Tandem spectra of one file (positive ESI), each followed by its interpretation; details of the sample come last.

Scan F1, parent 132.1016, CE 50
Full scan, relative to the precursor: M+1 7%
41.012:1 43.054:1 44.049:7[C2H6N+] 58.065:2 69.070:9[C5H9+] 71.989:1 84.081:2 86.096:100[C5H12N+] 132.102:6[C6H14NO2+ (precursor)]
What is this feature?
Ion formula C6H14NO2+; adduct and structure open. Likely class: Carboxylic acids and derivatives. May be an in-source fragment. tR 6.8 min.

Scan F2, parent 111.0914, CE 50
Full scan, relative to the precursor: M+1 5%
42.034:1[C2H4N+] 43.054:1[C3H7+] 70.065:19[C4H8N+] 111.091:100[C6H11N2+ (precursor)]
Which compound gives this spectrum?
Ion formula C6H11N2+; adduct and structure open. tR 6.7 min.

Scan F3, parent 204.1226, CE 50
49.043:21 85.028:100[C4H5O2+] 101.079:29 112.112:22[C7H14N+]
Annotation?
Ion formula C9H18NO4+; adduct and structure open. tR 6.9 min.

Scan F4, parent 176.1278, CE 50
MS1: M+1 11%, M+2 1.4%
43.018:15[C2H3O+] 57.033:4[C3H5O+] 60.081:53[C3H10N+] 71.049:21[C4H7O+] 99.044:8[C5H7O2+] 102.092:9[C5H12NO+] 117.054:52[C5H9O3+] 136.973:3 176.128:100[C8H18NO3+ (precursor)]
What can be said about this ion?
Ion formula C8H18NO3+; adduct and structure open. tR 6.9 min.

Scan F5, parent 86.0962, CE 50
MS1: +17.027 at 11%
44.049:53[C2H6N+] 62.915:16 69.070:26[C5H9+] 86.096:100[C5H12N+ (precursor)]
Annotation?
Ion formula C5H12N+; adduct and structure open. May be an in-source fragment. tR 6.7 min.

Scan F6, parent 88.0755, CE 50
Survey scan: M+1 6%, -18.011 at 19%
43.018:17[C2H3O+] 43.054:7[C3H7+] 70.065:52[C4H8N+] 71.049:8[C4H7O+] 88.076:100[C4H10NO+ (precursor)]
Which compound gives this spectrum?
Ion C4H10NO+, likely [M+H]+ of C4H9NO; structure open. tR 6.8 min.

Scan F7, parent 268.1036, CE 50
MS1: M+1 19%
108.080:16 134.020:16 136.061:100[C5H6N5+] 169.828:16
Best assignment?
Ion formula C10H14N5O4+; adduct and structure open. tR 6.8 min.
Ranked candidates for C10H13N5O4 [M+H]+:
  2-(hydroxymethyl)-5-(2-imino-1H-purin-9-yl)oxolane-3,4-diol, N=c1nc2c(c[nH]1)ncn2C1OC(CO)C(O)C1O (0.15)
  Adenosine, Nc1ncnc2c1ncn2C1OC(CO)C(O)C1O (0.06)
  2-(6-aminopurin-9-yl)oxane-3,4,5-triol, Nc1ncnc2c1ncn2C1OCC(O)C(O)C1O (0.05)
  other (0.74)

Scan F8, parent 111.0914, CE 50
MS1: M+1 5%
42.034:1[C2H4N+] 70.065:20[C4H8N+] 105.143:1 111.092:100[C6H11N2+ (precursor)]
Which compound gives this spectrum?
Ion formula C6H11N2+; adduct and structure open. tR 6.9 min.

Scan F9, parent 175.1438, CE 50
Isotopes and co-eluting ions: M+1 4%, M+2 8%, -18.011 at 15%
46.900:15 70.065:23[C4H8N+] 88.076:29[C4H10NO+] 175.144:100[C8H19N2O2+ (precursor)]
Annotation?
Ion formula C8H19N2O2+; adduct and structure open. tR 6.8 min.

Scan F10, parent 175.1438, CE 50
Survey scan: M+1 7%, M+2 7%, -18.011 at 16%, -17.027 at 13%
68.996:14[C3HO2+] 70.065:13[C4H8N+] 88.076:20[C4H10NO+] 100.075:12[C5H10NO+] 117.875:12 175.144:100[C8H19N2O2+ (precursor)]
Best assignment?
Ion formula C8H19N2O2+; adduct and structure open. tR 6.8 min.

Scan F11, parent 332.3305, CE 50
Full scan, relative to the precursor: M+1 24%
58.065:38[C3H8N+] 91.054:100[C7H7+] 240.268:24[C16H34N+] 332.331:60[C23H42N+ (precursor)]
Annotation?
Benzyl-dimethyl-tetradecylammonium, CCCCCCCCCCCCCC[N+](C)(C)Cc1ccccc1 or a close isomer (C23H42N, [M]+). Likely class: Benzene and substituted derivatives. tR 6.8 min.
Ranked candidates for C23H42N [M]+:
  Benzyl-dimethyl-tetradecylammonium, CCCCCCCCCCCCCC[N+](C)(C)Cc1ccccc1 (0.97)
  other (0.03)

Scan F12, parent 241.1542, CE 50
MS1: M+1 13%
58.065:100[C3H8N+] 59.068:31 70.065:9[C4H8N+] 84.081:25[C5H10N+] 85.084:23 98.096:6[C6H12N+] 128.107:8[C7H14NO+] 129.111:10 169.104:7 196.097:5[C10H14NO3+] 197.099:22
Identity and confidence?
Ion formula C12H21N2O3+; adduct and structure open. tR 6.7 min.
Ranked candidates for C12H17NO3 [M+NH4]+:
  Ethamivan, CCN(CC)C(=O)c1ccc(O)c(OC)c1 (0.15)
  other (0.85)

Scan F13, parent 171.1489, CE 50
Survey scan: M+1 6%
45.943:24 46.065:100[C2H8N+] 55.054:65[C4H7+] 72.044:83[C3H6NO+] 89.071:55[C3H9N2O+] 146.049:28 171.151:51[C9H19N2O+ (precursor)]
Annotation?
Ion C9H19N2O+, likely [M+H]+ of C9H18N2O; structure open. Likely class: Organic carbonic acids and derivatives. tR 6.8 min.
Ranked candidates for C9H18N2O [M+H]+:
  3-Cyclohexyl-1,1-dimethylurea, CN(C)C(=O)NC1CCCCC1 (0.31)
  other (0.69)

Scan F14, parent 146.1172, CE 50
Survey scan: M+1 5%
42.034:3 43.018:23[C2H3O+] 45.033:12[C2H5O+] 58.065:6[C3H8N+] 60.081:53[C3H10N+] 72.081:67[C4H10N+] 75.091:3 84.081:4[C5H10N+] 86.060:6[C4H8NO+] 87.044:100[C4H7O2+] 104.071:2 112.112:15 129.138:5 146.117:92[C7H16NO2+ (precursor)]
What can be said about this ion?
Ion formula C7H16NO2+; adduct and structure open. tR 6.8 min.

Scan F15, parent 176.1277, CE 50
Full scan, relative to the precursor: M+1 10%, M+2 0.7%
41.038:4[C3H5+] 42.034:3 43.018:14[C2H3O+] 43.054:5[C3H7+] 57.033:4[C3H5O+] 59.049:1 59.073:1 60.081:44[C3H10N+] 71.049:16[C4H7O+] 87.044:3 99.044:13[C5H7O2+] 102.091:11[C5H12NO+] 117.054:62[C5H9O3+] 176.128:100[C8H18NO3+ (precursor)]
Identity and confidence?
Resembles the [M+H]+ spectrum of Carnitine (C[N+](C)(C)CC(O)CC(=O)[O-], m/z 162.1125); the precursor differs by +CH2. Ion C8H18NO3+, neutral C8H17NO3. Most simply one more CH2 (methylated form or homolog), position undetermined. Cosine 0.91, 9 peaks. tR 6.8 min.

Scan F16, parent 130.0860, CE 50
41.038:14[C3H5+] 57.070:80[C4H9+] 59.936:7 74.096:42[C4H12N+] 84.045:22[C4H6NO+] 84.081:100[C5H10N+] 130.087:34[C6H12NO2+ (precursor)]
What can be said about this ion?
Ion C6H12NO2+, likely [M+H]+ of C6H11NO2; structure open. tR 6.7 min.
Ranked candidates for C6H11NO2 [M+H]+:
  Pipecolic acid, O=C(O)C1CCCCN1 (0.20)
  cycloleucine, NC1(C(=O)O)CCCC1 (0.04)
  2-imino-3-methylpentanoic acid, CCC(C)C(=N)C(=O)O (0.04)
  N-(2-methylpropyl)-2-oxoacetamide, CC(C)CNC(=O)C=O (0.03)
  other (0.69)

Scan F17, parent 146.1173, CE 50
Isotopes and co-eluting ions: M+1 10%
42.034:4 43.018:25[C2H3O+] 45.034:11[C2H5O+] 58.065:11[C3H8N+] 60.081:52[C3H10N+] 72.081:96[C4H10N+] 84.081:9[C5H10N+] 86.097:5[C5H12N+] 87.044:100[C4H7O2+] 112.112:20 129.139:6 146.118:77[C7H16NO2+ (precursor)]
What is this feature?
Ion formula C7H16NO2+; adduct and structure open. tR 6.8 min.

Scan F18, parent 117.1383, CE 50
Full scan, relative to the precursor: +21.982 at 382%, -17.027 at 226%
58.065:100[C3H8N+] 72.081:71[C4H10N+] 100.112:59[C6H14N+] 114.890:27
Annotation?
Ion C6H17N2+, likely [M+H]+ of C6H16N2; structure open. Likely class: Organonitrogen compounds. tR 6.7 min.

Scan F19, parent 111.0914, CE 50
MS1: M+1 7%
41.038:1 42.034:1 43.054:1[C3H7+] 70.065:21[C4H8N+] 111.092:100[C6H11N2+ (precursor)]
Annotation?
Ion formula C6H11N2+; adduct and structure open. tR 6.8 min.

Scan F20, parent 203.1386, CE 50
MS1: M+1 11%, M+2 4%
58.065:10[C3H8N+] 72.044:7[C3H6NO+] 72.081:4 84.081:13[C5H10N+] 89.924:3 100.076:100[C5H10NO+] 112.112:35[C7H14N+] 125.108:4 126.091:8[C7H12NO+] 129.139:18[C7H17N2+] 203.139:11[C9H19N2O3+ (precursor)]
What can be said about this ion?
Ion formula C9H19N2O3+; adduct and structure open. tR 6.9 min.

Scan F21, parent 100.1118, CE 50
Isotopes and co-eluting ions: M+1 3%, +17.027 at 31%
48.960:8 55.054:34[C4H7+] 78.904:9 83.085:19[C6H11+] 100.112:100[C6H14N+ (precursor)]
What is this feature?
Ion formula C6H14N+; adduct and structure open. Likely class: Organonitrogen compounds. tR 6.7 min.

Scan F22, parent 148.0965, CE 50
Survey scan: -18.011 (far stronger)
58.065:93[C3H8N+] 80.023:12 104.071:20[C4H10NO2+] 148.096:100[C6H14NO3+ (precursor)]
Identity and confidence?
Ion formula C6H14NO3+; adduct and structure open. tR 6.8 min.

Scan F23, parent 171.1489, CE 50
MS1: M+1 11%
46.065:100[C2H8N+] 55.054:53[C4H7+] 72.044:94[C3H6NO+] 89.071:28[C3H9N2O+] 152.815:24 171.150:50[C9H19N2O+ (precursor)]
Annotation?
Ion C9H19N2O+, likely [M+H]+ of C9H18N2O; structure open. Likely class: Organic carbonic acids and derivatives. tR 6.8 min.
Ranked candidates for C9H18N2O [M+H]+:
  3-Cyclohexyl-1,1-dimethylurea, CN(C)C(=O)NC1CCCCC1 (0.31)
  other (0.69)

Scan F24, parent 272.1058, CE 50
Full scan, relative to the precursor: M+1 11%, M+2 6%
60.081:26[C3H10N+] 67.042:21 107.060:50[C6H7N2+] 125.017:30[C5H5N2S+] 126.025:24[C5H6N2S+•] 141.048:11[C6H9N2S+] 169.043:100[C7H9N2OS+] 228.116:40[C10H18N3OS+]
What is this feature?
Ion formula C11H18N3O3S+; adduct and structure open. tR 6.7 min.

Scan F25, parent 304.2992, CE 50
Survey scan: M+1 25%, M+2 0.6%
58.065:35[C3H8N+] 91.054:100[C7H7+] 125.060:2 212.237:24[C14H30N+] 304.299:58[C21H38N+ (precursor)]
What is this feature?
Benzododecinium, CCCCCCCCCCCC[N+](C)(C)Cc1ccccc1 or a close isomer (C21H38N, [M]+). Likely class: Benzene and substituted derivatives. tR 6.8 min.
Ranked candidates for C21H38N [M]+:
  Benzododecinium, CCCCCCCCCCCC[N+](C)(C)Cc1ccccc1 (0.97)
  other (0.03)

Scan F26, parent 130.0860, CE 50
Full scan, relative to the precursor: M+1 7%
56.049:2 57.070:3 74.097:2 84.044:1 84.081:100[C5H10N+] 130.086:33[C6H12NO2+ (precursor)]
What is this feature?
Ion C6H12NO2+, likely [M+H]+ of C6H11NO2; structure open. Likely class: Carboxylic acids and derivatives. tR 6.8 min.
Ranked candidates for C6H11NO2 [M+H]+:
  Pipecolic acid, O=C(O)C1CCCCN1 (0.39)
  other (0.61)

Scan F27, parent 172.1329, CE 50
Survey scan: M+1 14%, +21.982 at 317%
42.970:42 46.042:51 67.054:100[C5H7+] 74.890:43 109.101:58[C8H13+] 126.102:99
Annotation?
Ion formula C9H18NO2+; adduct and structure open. tR 6.7 min.

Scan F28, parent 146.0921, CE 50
42.034:2 43.018:24[C2H3O+] 45.033:10[C2H5O+] 58.065:2[C3H8N+] 60.056:5 60.081:42 72.081:10[C4H10N+] 86.060:11[C4H8NO+] 87.044:100[C4H7O2+] 104.070:2[C4H10NO2+] 111.056:2[C5H7N2O+] 112.112:2 128.081:1[C5H10N3O+] 146.094:17[C5H12N3O2+ (precursor)]
What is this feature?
Level 3: C5H11N3O2 | [M+H]+ | 4-guanidinobutanoic acid or isomer | N=C(N)NCCCC(=O)O. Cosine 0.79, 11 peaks. tR 6.7 min.

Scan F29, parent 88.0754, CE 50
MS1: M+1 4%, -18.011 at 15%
42.034:6[C2H4N+] 43.018:29[C2H3O+] 43.054:8[C3H7+] 57.040:6 70.065:49[C4H8N+] 71.049:6[C4H7O+] 88.076:100[C4H10NO+ (precursor)]
Which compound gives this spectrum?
Ion formula C4H10NO+; adduct and structure open. tR 6.8 min.

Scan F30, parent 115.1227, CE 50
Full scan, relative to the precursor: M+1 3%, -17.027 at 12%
44.050:5[C2H6N+] 48.068:5 55.054:25[C4H7+] 70.065:20[C4H8N+] 72.081:100[C4H10N+] 76.112:5
What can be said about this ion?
Ion C6H15N2+, likely [M+H]+ of C6H14N2; structure open. tR 6.8 min.
Ranked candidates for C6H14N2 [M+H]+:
  2,4,5-trimethylimidazolidine, CC1NC(C)C(C)N1 (0.05)
  2-methyl-1,3-diazepane, CC1NCCCCN1 (0.04)
  N'-ethenylbutane-1,4-diamine, C=CNCCCCN (0.04)
  2-(aziridin-1-yl)-2-methylpropan-1-amine, CC(C)(CN)N1CC1 (0.03)
  other (0.84)

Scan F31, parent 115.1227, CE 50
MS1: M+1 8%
44.050:6[C2H6N+] 55.054:26[C4H7+] 58.927:5 70.065:18[C4H8N+] 72.081:100[C4H10N+] 87.092:7[C4H11N2+] 115.122:8[C6H15N2+ (precursor)]
What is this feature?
Ion C6H15N2+, likely [M+H]+ of C6H14N2; structure open. tR 6.7 min.
Ranked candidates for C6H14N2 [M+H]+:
  2,4,5-trimethylimidazolidine, CC1NC(C)C(C)N1 (0.05)
  2-methyl-1,3-diazepane, CC1NCCCCN1 (0.04)
  N'-ethenylbutane-1,4-diamine, C=CNCCCCN (0.04)
  2-(aziridin-1-yl)-2-methylpropan-1-amine, CC(C)(CN)N1CC1 (0.03)
  other (0.84)

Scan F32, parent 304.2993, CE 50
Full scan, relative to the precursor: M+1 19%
58.065:34[C3H8N+] 63.914:2 80.109:2 88.123:2 91.054:100[C7H7+] 212.237:22[C14H30N+] 224.942:2 304.300:74[C21H38N+ (precursor)]
Which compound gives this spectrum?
Ion formula C21H38N+; adduct and structure open. tR 6.8 min.

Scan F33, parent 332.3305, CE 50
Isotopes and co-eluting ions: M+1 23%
57.070:1 58.065:39[C3H8N+] 91.054:100[C7H7+] 240.268:26[C16H34N+] 332.331:61[C23H42N+ (precursor)]
Identity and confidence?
Benzyl-dimethyl-tetradecylammonium, CCCCCCCCCCCCCC[N+](C)(C)Cc1ccccc1 or a close isomer (C23H42N, [M]+). Likely class: Benzene and substituted derivatives. tR 6.8 min.
Ranked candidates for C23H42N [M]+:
  Benzyl-dimethyl-tetradecylammonium, CCCCCCCCCCCCCC[N+](C)(C)Cc1ccccc1 (0.97)
  other (0.03)

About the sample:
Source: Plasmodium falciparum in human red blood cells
Acquired on: Thermo Orbitrap Exploris 240
Run details: strain: PfD7-GFP; time: 12 h; material: red blood cells; dose: 41 µM; health: infected; chromatography: HILIC; Atlantis Premier BEH Z-HILIC (100 x 2.1mm, 1.7um)
Project: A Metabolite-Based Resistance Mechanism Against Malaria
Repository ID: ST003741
